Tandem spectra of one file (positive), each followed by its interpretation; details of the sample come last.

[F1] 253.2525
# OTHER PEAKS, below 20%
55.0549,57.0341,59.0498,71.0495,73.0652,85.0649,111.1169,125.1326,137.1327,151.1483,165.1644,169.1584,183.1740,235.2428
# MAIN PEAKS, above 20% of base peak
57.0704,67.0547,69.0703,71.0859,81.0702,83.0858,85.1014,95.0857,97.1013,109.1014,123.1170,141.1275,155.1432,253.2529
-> The ion is C17H33O+. Class: Fatty Acyls. Retention time: 647 s.

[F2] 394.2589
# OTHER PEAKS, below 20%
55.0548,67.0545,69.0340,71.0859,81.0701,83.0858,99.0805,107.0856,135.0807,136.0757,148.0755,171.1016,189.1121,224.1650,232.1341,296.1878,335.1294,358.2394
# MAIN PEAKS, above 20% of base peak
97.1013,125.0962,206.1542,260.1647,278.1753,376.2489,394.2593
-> The ion is C22H36NO5+. Retention time: 652 s.

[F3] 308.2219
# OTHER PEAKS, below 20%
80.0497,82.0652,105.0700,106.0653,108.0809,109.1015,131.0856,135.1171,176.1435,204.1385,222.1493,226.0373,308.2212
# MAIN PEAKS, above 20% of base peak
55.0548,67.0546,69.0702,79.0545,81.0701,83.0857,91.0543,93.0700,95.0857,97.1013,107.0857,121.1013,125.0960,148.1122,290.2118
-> The ion is C18H30NO3+. Retention time: 646 s.

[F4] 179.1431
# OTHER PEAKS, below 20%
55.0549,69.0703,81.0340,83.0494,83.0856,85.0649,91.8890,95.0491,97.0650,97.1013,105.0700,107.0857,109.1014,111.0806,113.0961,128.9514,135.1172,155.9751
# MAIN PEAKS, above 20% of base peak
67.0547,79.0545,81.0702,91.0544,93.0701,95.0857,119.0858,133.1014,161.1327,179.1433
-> The ion is C12H19O+. Retention time: 670 s.

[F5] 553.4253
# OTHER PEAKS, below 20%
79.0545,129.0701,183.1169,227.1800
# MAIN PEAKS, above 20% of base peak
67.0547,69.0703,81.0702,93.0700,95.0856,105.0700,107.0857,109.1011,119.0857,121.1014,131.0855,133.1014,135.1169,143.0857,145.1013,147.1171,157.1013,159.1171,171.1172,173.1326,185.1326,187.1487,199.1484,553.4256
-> Tentative composition C36H57O4+. Retention time: 649 s.

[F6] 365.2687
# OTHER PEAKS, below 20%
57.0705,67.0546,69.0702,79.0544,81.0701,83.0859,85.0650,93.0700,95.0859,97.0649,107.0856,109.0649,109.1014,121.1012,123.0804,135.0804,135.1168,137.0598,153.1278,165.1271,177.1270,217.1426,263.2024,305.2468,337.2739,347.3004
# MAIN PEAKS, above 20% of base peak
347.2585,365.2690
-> The ion is C22H37O4+. Retention time: 669 s.

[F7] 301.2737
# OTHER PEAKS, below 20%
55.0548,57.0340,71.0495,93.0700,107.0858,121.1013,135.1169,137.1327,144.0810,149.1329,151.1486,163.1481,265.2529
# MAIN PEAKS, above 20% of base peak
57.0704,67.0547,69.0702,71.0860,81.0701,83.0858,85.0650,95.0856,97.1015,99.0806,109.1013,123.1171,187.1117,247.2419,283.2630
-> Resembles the [M+H]+ spectrum of MG 18:1 (m/z 357.2999); the precursor differs by -C3H4O. That gives C18H36O3 ([M+H]+). Treat the relationship as a lead only. Retention time: 658 s.

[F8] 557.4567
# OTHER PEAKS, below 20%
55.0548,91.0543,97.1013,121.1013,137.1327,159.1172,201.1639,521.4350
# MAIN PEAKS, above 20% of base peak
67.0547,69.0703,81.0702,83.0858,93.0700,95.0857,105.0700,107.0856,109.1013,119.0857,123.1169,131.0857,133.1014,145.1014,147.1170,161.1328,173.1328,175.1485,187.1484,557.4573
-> The ion is C36H61O4+. Class: Fatty Acyls. Retention time: 663 s.

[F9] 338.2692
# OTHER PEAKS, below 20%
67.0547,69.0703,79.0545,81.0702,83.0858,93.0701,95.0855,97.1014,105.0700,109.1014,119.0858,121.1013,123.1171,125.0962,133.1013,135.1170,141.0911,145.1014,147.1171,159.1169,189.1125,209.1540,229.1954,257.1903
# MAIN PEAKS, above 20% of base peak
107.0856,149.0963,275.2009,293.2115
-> The ion is C20H36NO3+. Retention time: 659 s.

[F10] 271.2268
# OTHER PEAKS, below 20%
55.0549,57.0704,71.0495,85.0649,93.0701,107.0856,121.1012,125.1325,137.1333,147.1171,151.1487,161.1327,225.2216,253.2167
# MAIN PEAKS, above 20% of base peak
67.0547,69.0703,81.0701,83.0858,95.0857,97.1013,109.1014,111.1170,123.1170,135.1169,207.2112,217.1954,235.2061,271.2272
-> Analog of FA 16:1; mass difference +15.9949, +O. That gives C16H30O3 ([M+H]+). Suggests an extra oxygen (hydroxylated or oxidized form). The scaffold is a hypothesis. Retention time: 662 s.

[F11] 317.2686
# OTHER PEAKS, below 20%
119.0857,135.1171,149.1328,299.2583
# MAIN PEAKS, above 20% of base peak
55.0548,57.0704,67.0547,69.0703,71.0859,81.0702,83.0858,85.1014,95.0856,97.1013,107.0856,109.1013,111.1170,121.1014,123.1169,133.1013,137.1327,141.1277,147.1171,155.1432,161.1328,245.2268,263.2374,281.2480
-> C18H36O4, [M+H]+: 9,10-Dihydroxystearic acid or an isomer (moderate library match). C(CCCC(=O)O)CCCC(O)C(O)CCCCCCCC Lipid shorthand: FA 18:0;O2. Chain, branch and double-bond positions are not determined. Class: Lipids and lipid-like molecules > Fatty Acyls. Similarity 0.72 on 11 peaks. Retention time: 648 s.

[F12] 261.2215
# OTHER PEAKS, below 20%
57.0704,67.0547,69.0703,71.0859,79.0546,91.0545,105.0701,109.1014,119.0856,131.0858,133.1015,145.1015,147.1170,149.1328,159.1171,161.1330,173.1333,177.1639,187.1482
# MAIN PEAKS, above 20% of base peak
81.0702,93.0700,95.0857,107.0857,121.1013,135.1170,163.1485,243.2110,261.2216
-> The ion is C18H29O+. Retention time: 662 s.

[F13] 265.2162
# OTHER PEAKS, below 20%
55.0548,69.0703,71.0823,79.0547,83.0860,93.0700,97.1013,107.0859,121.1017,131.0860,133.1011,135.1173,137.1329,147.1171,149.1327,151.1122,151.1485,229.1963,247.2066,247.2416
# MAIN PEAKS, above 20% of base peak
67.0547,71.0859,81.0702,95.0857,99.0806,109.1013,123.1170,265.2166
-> The ion is C17H29O2+. Class: Fatty Acyls. Retention time: 650 s.

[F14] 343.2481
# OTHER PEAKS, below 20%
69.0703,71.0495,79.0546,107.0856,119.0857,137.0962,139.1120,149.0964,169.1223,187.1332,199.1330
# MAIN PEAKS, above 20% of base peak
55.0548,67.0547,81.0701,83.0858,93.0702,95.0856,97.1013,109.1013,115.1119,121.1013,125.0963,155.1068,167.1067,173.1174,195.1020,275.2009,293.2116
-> The ion is C19H35O5+. This ion alone may not settle the call. Retention time: 654 s.

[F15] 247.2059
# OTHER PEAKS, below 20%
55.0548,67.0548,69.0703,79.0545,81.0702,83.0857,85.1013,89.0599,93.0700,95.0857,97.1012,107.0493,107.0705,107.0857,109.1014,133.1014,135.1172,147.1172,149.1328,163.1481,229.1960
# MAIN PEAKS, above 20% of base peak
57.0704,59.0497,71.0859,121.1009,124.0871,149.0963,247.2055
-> The ion is C17H27O+. Retention time: 659 s.

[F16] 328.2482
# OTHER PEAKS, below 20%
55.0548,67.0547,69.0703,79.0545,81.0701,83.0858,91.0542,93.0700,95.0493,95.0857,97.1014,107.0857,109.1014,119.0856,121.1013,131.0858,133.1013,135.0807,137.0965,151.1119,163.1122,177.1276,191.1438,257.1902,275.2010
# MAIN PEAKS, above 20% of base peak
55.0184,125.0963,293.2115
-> The ion is C18H34NO4+. Retention time: 657 s.

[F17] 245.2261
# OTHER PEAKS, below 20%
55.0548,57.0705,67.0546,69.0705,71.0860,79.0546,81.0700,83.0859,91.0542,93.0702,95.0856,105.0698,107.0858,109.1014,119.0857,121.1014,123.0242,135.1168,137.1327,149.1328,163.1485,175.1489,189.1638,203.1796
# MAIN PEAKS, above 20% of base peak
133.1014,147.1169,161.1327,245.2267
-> The ion is C18H29+. Retention time: 647 s.

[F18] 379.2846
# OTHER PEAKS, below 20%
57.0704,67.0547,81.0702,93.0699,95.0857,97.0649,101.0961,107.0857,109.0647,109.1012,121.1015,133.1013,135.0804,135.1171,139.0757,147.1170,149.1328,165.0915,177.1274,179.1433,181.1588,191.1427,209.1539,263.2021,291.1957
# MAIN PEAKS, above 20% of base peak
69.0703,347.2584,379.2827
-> The ion is C23H39O4+. Retention time: 668 s.

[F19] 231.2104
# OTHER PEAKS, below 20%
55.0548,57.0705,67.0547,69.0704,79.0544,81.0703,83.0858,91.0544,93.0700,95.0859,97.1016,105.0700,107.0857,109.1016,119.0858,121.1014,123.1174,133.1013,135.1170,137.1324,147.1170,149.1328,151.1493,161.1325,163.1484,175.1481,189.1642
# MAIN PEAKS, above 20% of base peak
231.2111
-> The ion is C17H27+. Retention time: 672 s.

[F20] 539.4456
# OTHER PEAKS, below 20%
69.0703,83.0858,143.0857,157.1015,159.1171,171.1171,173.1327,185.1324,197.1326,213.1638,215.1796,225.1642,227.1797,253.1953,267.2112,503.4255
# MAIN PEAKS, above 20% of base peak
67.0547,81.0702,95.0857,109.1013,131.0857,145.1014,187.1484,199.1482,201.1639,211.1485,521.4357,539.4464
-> Tentative composition C36H59O3+. Retention time: 663 s.

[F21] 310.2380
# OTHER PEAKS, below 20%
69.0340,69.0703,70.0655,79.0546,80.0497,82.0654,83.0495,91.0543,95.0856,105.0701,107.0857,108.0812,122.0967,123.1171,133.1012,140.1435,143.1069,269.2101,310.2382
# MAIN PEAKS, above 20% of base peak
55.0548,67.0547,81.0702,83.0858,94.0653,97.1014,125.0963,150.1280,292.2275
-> The ion is C18H32NO3+. Retention time: 660 s.

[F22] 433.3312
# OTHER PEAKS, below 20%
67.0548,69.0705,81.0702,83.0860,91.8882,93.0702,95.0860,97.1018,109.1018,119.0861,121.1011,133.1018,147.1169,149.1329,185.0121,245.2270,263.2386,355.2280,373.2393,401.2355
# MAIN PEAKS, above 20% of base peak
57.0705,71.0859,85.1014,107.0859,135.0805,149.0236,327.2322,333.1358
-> The ion is C27H45O4+. Retention time: 646 s.

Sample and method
MS platform: Q Exactive
Study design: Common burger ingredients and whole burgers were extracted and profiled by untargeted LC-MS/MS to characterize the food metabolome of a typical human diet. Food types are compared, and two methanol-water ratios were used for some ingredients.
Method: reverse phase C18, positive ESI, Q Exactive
Material: Tomato
Extract: methanol-water 4:1
Title: Burger ingredients common human diet
Repository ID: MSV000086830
